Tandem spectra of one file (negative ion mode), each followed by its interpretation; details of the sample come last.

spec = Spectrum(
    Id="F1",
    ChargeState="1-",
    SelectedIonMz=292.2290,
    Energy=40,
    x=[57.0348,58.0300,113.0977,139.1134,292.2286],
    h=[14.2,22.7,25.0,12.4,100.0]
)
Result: Ion C18H30NO2-, likely [M-H]- of C18H31NO2; structure open. RT = 800 s.
Annotated peaks: 57.0348 = C3H5O- | 58.0300 = C2H4NO- | 113.0977 = C7H13O- | 139.1134 = C9H15O- | 292.2286 = C18H30NO2- (precursor)

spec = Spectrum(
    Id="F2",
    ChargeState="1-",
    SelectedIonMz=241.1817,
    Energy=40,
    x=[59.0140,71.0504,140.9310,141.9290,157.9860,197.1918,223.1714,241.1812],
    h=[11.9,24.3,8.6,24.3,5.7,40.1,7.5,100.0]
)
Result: Ion C14H25O3-, likely [M-H]- of C14H26O3; structure open. RT = 800 s.
Annotated peaks: 59.0140 = C2H3O2- | 71.0504 = C4H7O- | 197.1918 = C13H25O- loss of CO2 | 223.1714 = C14H23O2- loss of H2O | 241.1812 = C14H25O3- (precursor)
Chance of each structure for C14H26O3 [M-H]-: 0.07 4-keto myristic acid, CCCCCCCCCCC(=O)CCC(=O)O | 0.03 12-oxotetradecanoic acid, CCC(=O)CCCCCCCCCCC(=O)O | 0.90 something else

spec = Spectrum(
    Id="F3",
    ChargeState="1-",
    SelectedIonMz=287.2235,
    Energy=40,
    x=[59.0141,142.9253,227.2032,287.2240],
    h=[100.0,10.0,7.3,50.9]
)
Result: Ion formula C16H31O4-; adduct and structure open. RT = 801 s.
Annotated peaks: 59.0141 = C2H3O2- | 227.2032 = C14H27O2- loss of C2H4O2 | 287.2240 = C16H31O4- (precursor)

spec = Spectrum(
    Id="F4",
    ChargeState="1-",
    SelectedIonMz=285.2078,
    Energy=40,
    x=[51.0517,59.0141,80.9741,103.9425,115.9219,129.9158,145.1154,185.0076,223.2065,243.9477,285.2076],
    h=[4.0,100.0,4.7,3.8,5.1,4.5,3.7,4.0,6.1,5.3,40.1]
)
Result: Ion formula C16H29O4-; adduct and structure open. RT = 803 s.
Annotated peaks: 59.0141 = C2H3O2- | 223.2065 = C15H27O- loss of CH2O3 | 285.2076 = C16H29O4- (precursor)

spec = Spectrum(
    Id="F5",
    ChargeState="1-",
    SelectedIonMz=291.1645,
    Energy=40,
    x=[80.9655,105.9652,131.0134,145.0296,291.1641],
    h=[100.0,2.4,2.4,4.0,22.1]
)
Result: Ion formula C14H27O4S-; adduct and structure open. RT = 813 s.
Annotated peaks: 80.9655 = HO3S- | 291.1641 = C14H27O4S- (precursor)

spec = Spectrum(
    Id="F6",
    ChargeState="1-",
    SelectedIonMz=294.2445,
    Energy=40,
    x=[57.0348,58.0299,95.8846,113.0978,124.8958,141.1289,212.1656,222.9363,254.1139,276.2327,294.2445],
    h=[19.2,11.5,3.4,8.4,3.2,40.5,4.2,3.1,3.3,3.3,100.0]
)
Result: Ion C18H32NO2-, likely [M-H]- of C18H33NO2; structure open. RT = 816 s.
Annotated peaks: 57.0348 = C3H5O- | 58.0299 = C2H4NO- | 113.0978 = C7H13O- | 141.1289 = C9H17O- | 212.1656 = C12H22NO2- loss of C6H10 | 294.2445 = C18H32NO2- (precursor)

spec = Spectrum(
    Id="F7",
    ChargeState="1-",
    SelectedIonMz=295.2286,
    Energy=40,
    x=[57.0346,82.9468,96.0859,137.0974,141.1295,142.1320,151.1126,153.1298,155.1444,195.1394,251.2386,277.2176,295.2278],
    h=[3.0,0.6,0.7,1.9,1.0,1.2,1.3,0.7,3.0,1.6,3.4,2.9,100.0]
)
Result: Ion C18H31O3-, likely [M-H]- of C18H32O3; structure open. Class: Fatty Acyls. RT = 819 s.
Annotated peaks: 57.0346 = C3H5O- | 137.0974 = C9H13O- | 141.1295 = C9H17O- | 151.1126 = C10H15O- | 153.1298 = C10H17O- | 155.1444 = C10H19O- | 195.1394 = C12H19O2- | 251.2386 = C17H31O- loss of CO2 | 277.2176 = C18H29O2- loss of H2O | 295.2278 = C18H31O3- (precursor)

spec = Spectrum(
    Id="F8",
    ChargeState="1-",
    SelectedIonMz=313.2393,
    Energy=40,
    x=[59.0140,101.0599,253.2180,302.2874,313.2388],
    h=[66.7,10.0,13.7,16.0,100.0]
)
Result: Ion formula C18H33O4-; adduct and structure open. RT = 822 s.
Annotated peaks: 59.0140 = C2H3O2- | 253.2180 = C16H29O2- loss of C2H4O2 | 313.2388 = C18H33O4- (precursor)

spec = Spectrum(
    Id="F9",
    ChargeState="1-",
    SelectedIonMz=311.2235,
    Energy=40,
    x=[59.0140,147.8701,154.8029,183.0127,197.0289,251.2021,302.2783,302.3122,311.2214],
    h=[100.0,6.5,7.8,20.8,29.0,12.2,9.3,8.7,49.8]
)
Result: Ion formula C18H31O4-; adduct and structure open. RT = 826 s.
Annotated peaks: 59.0140 = C2H3O2- | 251.2021 = C16H27O2- loss of C2H4O2 | 311.2214 = C18H31O4- (precursor)

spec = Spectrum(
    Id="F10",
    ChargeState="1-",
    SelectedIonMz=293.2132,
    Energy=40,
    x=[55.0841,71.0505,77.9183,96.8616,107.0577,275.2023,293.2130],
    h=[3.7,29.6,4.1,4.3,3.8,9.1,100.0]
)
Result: Ion formula C18H29O3-; adduct and structure open. RT = 836 s.
Annotated peaks: 71.0505 = C4H7O- | 275.2023 = C18H27O2- loss of H2O | 293.2130 = C18H29O3- (precursor)
Chance of each structure for C18H30O3 [M-H]-: 0.38 8-((1R,5S)-2-oxo-5-pentylcyclopent-3-en-1-yl)octanoic acid, CCCCCC1C=CC(=O)C1CCCCCCCC(=O)O | 0.11 8-[(1R,5R)-4-oxo-5-pentylcyclopent-2-en-1-yl]octanoic acid, CCCCCC1C(=O)C=CC1CCCCCCCC(=O)O | 0.51 something else

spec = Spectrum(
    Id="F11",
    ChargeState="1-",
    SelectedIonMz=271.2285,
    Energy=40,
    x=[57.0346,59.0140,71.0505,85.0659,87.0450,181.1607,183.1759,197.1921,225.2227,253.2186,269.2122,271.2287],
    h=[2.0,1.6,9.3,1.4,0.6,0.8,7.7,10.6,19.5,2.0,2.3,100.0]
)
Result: Ion formula C16H31O3-; adduct and structure open. RT = 836 s.
Annotated peaks: 57.0346 = C3H5O- | 59.0140 = C2H3O2- | 71.0505 = C4H7O- | 85.0659 = C5H9O- | 181.1607 = C12H21O- loss of C4H10O2 | 183.1759 = C12H23O- loss of C4H8O2 | 197.1921 = C13H25O- loss of C3H6O2 | 225.2227 = C15H29O- loss of CH2O2 | 253.2186 = C16H29O2- loss of H2O | 271.2287 = C16H31O3- (precursor)

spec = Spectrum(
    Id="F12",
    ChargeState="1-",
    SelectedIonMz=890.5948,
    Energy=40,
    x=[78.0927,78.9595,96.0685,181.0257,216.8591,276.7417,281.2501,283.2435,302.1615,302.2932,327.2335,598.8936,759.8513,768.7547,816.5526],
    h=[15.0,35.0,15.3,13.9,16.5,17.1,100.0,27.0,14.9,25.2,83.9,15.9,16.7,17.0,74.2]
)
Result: Lipid: PC 18:1_22:6 (C48H82NO8P, [M+CH3COO]-). RT = 841 s.
Annotated peaks: 78.9595 = O3P- | 281.2501 = C18H33O2- | 283.2435 = C21H31- | 302.1615 = C14H24NO6- | 327.2335 = C22H31O2-

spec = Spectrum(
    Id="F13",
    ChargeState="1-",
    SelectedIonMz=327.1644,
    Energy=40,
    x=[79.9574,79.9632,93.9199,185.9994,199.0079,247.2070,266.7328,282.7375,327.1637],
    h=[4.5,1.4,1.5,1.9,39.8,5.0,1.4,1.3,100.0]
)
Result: Ion C17H27O4S-, likely [M-H]- of C17H28O4S; structure open. RT = 844 s.
Annotated peaks: 199.0079 = C8H7O4S- | 247.2070 = C17H27O- loss of SO3 | 327.1637 = C17H27O4S- (precursor)

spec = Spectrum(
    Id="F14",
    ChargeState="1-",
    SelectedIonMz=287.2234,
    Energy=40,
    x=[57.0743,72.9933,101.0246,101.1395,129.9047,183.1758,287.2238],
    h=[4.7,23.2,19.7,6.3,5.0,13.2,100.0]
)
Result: Ion formula C16H31O4-; adduct and structure open. RT = 849 s.
Annotated peaks: 72.9933 = C2HO3- | 101.0246 = C4H5O3- | 183.1758 = C12H23O- | 287.2238 = C16H31O4- (precursor)

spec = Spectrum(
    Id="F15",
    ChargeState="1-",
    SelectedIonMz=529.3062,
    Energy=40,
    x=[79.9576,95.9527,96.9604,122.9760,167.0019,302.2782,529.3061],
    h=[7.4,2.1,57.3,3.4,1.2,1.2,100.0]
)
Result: Ion C24H49O10S-, likely [M-H]- of C24H50O10S; structure open. Class: Organic sulfuric acids and derivatives. RT = 857 s.
Annotated peaks: 96.9604 = HO4S- | 122.9760 = C2H3O4S- | 529.3061 = C24H49O10S- (precursor)
Chance of each structure for C24H50O10S [M-H]-: 0.48 CCCCCCCCCCCCOCCOCCOCCOCCOCCOCCOS(=O)(=O)O | 0.52 something else

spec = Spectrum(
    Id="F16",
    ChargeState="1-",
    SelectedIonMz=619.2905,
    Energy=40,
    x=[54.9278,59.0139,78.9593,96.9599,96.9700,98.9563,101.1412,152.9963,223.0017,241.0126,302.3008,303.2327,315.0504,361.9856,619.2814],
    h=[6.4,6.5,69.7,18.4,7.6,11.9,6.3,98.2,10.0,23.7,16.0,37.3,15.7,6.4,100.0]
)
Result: Fragments are those of a lysophosphatidylinositol. Mass fits LPI 20:4, C29H49O12P, as [M-H]-. RT = 857 s.
Annotated peaks: 59.0139 = C2H3O2- | 78.9593 = O3P- | 96.9700 = H2O4P- | 152.9963 = C3H6O5P- | 223.0017 = C6H8O7P- | 241.0126 = C6H10O8P- | 315.0504 = C9H16O10P-

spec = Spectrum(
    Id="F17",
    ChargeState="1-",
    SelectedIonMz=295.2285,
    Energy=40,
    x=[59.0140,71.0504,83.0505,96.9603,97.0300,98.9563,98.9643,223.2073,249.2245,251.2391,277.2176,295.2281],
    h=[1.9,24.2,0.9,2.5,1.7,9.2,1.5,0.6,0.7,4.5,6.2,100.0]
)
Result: Ion C18H31O3-, likely [M-H]- of C18H32O3; structure open. RT = 857 s.
Annotated peaks: 59.0140 = C2H3O2- | 71.0504 = C4H7O- | 97.0300 = C5H5O2- | 251.2391 = C17H31O- loss of CO2 | 277.2176 = C18H29O2- loss of H2O | 295.2281 = C18H31O3- (precursor)

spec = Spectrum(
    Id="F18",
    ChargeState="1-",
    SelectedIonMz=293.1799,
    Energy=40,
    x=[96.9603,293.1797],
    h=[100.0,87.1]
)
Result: Ion C14H29O4S-, likely [M-H]- of C14H30O4S; structure open. RT = 858 s.
Annotated peaks: 96.9603 = HO4S- | 293.1797 = C14H29O4S- (precursor)
Chance of each structure for C14H30O4S [M-H]-: 0.30 Myristyl sulfate, CCCCCCCCCCCCCCOS(=O)(=O)O | 0.14 sodium-tetradecyl-sulfate, CCCCC(CC)CCC(CC(C)C)OS(=O)(=O)O | 0.56 something else

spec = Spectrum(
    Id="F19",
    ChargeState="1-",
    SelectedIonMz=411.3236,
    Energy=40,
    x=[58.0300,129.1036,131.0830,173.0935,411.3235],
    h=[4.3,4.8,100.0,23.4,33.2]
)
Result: Ion C23H43N2O4-, likely [M-H]- of C23H44N2O4; structure open. RT = 859 s.
Annotated peaks: 58.0300 = C2H4NO- | 129.1036 = C6H13N2O- | 131.0830 = C5H11N2O2- | 173.0935 = C7H13N2O3- | 411.3235 = C23H43N2O4- (precursor)

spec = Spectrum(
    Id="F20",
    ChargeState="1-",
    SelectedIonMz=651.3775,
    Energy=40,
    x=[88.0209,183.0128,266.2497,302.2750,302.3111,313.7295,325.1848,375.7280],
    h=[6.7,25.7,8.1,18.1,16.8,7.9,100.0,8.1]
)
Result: Ion formula C36H59O6S2-; adduct and structure open. This ion alone may not settle the call. RT = 860 s.
Annotated peaks: 183.0128 = C8H7O3S- | 325.1848 = C18H29O3S-

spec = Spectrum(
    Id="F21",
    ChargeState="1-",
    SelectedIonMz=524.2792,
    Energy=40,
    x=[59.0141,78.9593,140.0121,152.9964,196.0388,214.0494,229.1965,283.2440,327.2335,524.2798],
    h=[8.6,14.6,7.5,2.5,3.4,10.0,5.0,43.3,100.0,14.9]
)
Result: Fragments are those of a lysophosphatidylethanolamine. Mass fits LPE 22:6, C27H44NO7P, as [M-H]-. RT = 861 s.
Annotated peaks: 59.0141 = C2H3O2- | 78.9593 = O3P- | 140.0121 = C2H7NO4P- | 214.0494 = C5H13NO6P- | 229.1965 = C17H25- | 283.2440 = C21H31- | 327.2335 = C22H31O2- | 524.2798 = C27H43NO7P- (precursor)

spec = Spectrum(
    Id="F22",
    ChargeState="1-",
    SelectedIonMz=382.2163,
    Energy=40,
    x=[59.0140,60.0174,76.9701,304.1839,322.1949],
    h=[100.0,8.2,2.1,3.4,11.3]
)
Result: Precursor ion composition C20H33NO4P-; no structure assigned. RT = 862 s

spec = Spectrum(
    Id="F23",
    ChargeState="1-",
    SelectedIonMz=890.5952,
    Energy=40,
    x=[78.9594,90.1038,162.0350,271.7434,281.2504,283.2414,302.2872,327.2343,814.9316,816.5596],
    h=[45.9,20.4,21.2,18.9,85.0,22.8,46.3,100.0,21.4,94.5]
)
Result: Fragments are those of a phosphatidylcholine. Mass fits PC 18:1_22:6, C48H82NO8P, as [M+CH3COO]-. RT = 863 s.
Annotated peaks: 78.9594 = O3P- | 281.2504 = C18H33O2- | 327.2343 = C22H31O2-

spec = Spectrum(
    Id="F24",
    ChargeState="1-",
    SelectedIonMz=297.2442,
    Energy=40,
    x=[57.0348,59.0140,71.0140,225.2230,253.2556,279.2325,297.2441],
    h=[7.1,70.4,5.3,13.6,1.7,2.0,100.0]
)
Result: Ion formula C18H33O3-; adduct and structure open. RT = 868 s.
Annotated peaks: 57.0348 = C3H5O- | 59.0140 = C2H3O2- | 71.0140 = C3H3O2- | 225.2230 = C15H29O- loss of C3H4O2 | 297.2441 = C18H33O3- (precursor)

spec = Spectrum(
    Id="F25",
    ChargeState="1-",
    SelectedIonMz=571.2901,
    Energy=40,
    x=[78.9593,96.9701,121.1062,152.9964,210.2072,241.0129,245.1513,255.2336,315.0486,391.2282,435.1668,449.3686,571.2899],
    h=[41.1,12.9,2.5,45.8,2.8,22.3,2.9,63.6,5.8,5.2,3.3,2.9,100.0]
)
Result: Lipid: LPI 16:0 (C25H49O12P, [M-H]-). RT = 876 s.
Annotated peaks: 78.9593 = O3P- | 96.9701 = H2O4P- | 152.9964 = C3H6O5P- | 241.0129 = C6H10O8P- | 255.2336 = C16H31O2- | 315.0486 = C9H16O10P- | 571.2899 = C25H48O12P- (precursor)

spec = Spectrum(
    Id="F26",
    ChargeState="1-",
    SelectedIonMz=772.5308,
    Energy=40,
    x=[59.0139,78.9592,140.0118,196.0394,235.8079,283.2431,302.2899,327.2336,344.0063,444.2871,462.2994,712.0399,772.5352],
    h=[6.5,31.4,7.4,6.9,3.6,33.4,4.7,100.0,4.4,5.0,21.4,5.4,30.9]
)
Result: Ion C45H75NO7P-, likely [M-H]- of C45H76NO7P; structure open. RT = 878 s.
Annotated peaks: 59.0139 = C2H3O2- | 78.9592 = O3P- | 140.0118 = C2H7NO4P- | 196.0394 = C5H11NO5P- | 283.2431 = C21H31- | 327.2336 = C22H31O2- | 462.2994 = C23H45NO6P- | 772.5352 = C45H75NO7P- (precursor)

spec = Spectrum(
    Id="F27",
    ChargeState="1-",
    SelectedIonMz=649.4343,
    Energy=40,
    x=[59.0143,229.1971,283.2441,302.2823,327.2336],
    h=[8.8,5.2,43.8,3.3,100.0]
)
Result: Formula C37H62O9 ([M-H]-), rings plus double bonds: 7. No structure assigned. RT = 879 s.
Annotated peaks: 59.0143 = C2H3O2- | 229.1971 = C17H25- | 283.2441 = C21H31- | 327.2336 = C22H31O2-

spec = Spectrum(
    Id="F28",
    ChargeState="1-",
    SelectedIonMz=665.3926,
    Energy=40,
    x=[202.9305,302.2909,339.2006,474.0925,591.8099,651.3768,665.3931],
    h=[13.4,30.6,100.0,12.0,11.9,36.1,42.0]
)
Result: No annotation. RT = 881 s

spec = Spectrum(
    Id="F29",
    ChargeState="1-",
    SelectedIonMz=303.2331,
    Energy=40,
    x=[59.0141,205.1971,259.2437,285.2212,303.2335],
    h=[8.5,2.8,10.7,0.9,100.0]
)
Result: Ion C20H31O2-, likely [M-H]- of C20H32O2; structure open. Class: Fatty Acyls. RT = 881 s.
Annotated peaks: 59.0141 = C2H3O2- | 205.1971 = C15H25- loss of C5H6O2 | 259.2437 = C19H31- loss of CO2 | 303.2335 = C20H31O2- (precursor)

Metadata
Organism or sample type: Mus musculus
MS platform: Thermo Q Exactive HF hybrid Orbitrap
Material: anterior cingulate cortex
Genotype: wild type
Strain: FVB129 (wild-type control for FMR1)
Run details: treatment: WT; sample source: Anterior Cingulate Cortex; chromatography: Reversed phase; Thermo Hypersil GOLD aQ (100 x 2.1mm,1.9um)
Dataset: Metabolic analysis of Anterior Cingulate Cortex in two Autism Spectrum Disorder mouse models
